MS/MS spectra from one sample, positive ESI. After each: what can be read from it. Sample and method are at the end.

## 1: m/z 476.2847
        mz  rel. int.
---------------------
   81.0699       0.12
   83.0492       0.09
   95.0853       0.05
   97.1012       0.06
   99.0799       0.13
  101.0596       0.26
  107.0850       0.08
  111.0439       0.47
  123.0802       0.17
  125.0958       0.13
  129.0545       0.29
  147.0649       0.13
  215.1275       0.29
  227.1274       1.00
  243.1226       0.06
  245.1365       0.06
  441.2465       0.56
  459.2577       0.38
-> Best ion formula, uncertain: C23H42NO9+. Another ion of the same compound would help confirm this. Retention 5.1 min.
Peaks: 81.0699: C6H9+; 83.0492: C5H7O+; 95.0853: C7H11+; 97.1012: C7H13+; 99.0799: C6H11O+; 101.0596: C5H9O2+; 107.0850: C8H11+; 111.0439: C6H7O2+; 123.0802: C8H11O+; 125.0958: C8H13O+; 129.0545: C6H9O3+; 147.0649: C6H11O4+; 215.1275: C11H19O4+; 227.1274: C12H19O4+; 243.1226: C12H19O5+; 441.2465: C23H37O8+; 459.2577: C23H39O9+

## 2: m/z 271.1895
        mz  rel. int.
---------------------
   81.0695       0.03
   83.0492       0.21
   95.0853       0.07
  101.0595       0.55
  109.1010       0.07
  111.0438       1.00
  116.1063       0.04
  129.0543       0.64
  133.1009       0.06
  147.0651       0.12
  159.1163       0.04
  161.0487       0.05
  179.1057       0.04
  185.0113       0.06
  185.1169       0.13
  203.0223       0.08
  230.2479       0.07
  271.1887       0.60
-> Composition C15H27O4+; not identified further. Retention 5.1 min.
Peaks: 83.0492: C5H7O+; 95.0853: C7H11+; 101.0595: C5H9O2+; 109.1010: C8H13+; 111.0438: C6H7O2+; 129.0543: C6H9O3+; 133.1009: C10H13+; 147.0651: C6H11O4+; 185.1169: C10H17O3+; 271.1887: C15H27O4+ (precursor)

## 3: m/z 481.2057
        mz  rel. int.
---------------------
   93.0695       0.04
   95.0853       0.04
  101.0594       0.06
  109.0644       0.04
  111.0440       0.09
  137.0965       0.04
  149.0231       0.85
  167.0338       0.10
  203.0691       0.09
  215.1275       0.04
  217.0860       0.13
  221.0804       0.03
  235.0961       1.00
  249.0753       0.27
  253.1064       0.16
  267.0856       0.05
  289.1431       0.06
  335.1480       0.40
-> Composition C24H33O10+; not identified further. Another ion of the same compound would help confirm this. Retention 5.0 min.
Peaks: 101.0594: C5H9O2+; 109.0644: C7H9O+; 111.0440: C6H7O2+; 149.0231: C8H5O3+; 167.0338: C8H7O4+; 203.0691: C12H11O3+; 215.1275: C11H19O4+; 217.0860: C13H13O3+; 235.0961: C13H15O4+; 249.0753: C13H13O5+; 253.1064: C13H17O5+; 267.0856: C13H15O6+; 289.1431: C17H21O4+; 335.1480: C18H23O6+

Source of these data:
Organism listed for the study: Homo sapiens
MS platform: Q Exactive
Study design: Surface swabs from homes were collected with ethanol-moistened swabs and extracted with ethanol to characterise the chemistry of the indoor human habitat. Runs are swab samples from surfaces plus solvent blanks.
Material: surface swab
Extract: ethanol
Setting: house
Data set: Homechem LCMS data
Tags: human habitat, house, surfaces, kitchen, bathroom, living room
